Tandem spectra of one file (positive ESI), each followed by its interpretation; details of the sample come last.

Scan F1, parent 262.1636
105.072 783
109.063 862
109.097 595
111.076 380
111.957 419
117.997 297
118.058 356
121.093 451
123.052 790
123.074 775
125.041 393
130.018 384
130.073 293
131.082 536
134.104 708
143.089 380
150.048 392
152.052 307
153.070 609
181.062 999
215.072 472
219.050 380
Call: Unassigned. Elutes at 32.4 min.

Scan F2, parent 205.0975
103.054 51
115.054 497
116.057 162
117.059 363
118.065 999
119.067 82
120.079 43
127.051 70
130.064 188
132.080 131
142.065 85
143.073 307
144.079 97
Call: Tryptophan, C11H12N2O2, [M+H]+, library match (level 2). SMILES NC(Cc1c[nH]c2ccccc12)C(=O)O. Elutes at 2.4 min.
Peaks:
- 143.073: C10H9N+•
- 142.065: C10H8N+ loss of CH5NO2
- 132.080: C9H10N+ (*Cc1c[nH]c2ccccc12)
- 130.064: C9H8N+ indolylmethyl (quinolinium)
- 118.065: C8H8N+ (*c1c[nH]c2ccccc12)
- 115.054: C9H7+ loss of C2H6N2O2
- 103.054: C8H7+

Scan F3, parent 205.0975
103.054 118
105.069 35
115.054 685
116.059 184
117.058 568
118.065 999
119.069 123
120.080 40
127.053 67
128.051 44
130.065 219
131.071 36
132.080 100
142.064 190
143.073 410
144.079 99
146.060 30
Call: [M+H]+, C11H12N2O2, NC(Cc1c[nH]c2ccccc12)C(=O)O, Tryptophan [level 2]. Class: Organoheterocyclic compounds / Indoles and derivatives. Elutes at 1.9 min.
Peaks:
- 146.060: C9H8NO+ loss of C2H5NO
- 143.073: C10H9N+•
- 142.064: C10H8N+ loss of CH5NO2
- 132.080: C9H10N+ (*Cc1c[nH]c2ccccc12)
- 130.065: C9H8N+ indolylmethyl (quinolinium)
- 127.053: C10H7+ loss of CH6N2O2
- 118.065: C8H8N+ (*c1c[nH]c2ccccc12)
- 115.054: C9H7+ loss of C2H6N2O2
- 105.069: C8H9+
- 103.054: C8H7+

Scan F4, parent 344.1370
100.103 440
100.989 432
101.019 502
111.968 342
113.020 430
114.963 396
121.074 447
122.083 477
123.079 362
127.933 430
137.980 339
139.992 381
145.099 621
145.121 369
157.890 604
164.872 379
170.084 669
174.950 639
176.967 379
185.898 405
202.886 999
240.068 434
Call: No annotation. Elutes at 5.6 min.

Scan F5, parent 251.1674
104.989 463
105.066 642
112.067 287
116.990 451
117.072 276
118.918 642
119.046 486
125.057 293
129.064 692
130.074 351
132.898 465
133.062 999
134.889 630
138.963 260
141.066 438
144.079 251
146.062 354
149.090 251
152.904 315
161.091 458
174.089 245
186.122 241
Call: No confident match or formula. Elutes at 6.3 min.

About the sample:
Listed for the study as a whole: rat, mouse
Mass spectrometer: 6530 QTOF/MS
Preparation in this study: Plasma samples from orally dosed animals analysed by LC-MS/MS on an Agilent 6530 QTOF.
Material: plasma
Data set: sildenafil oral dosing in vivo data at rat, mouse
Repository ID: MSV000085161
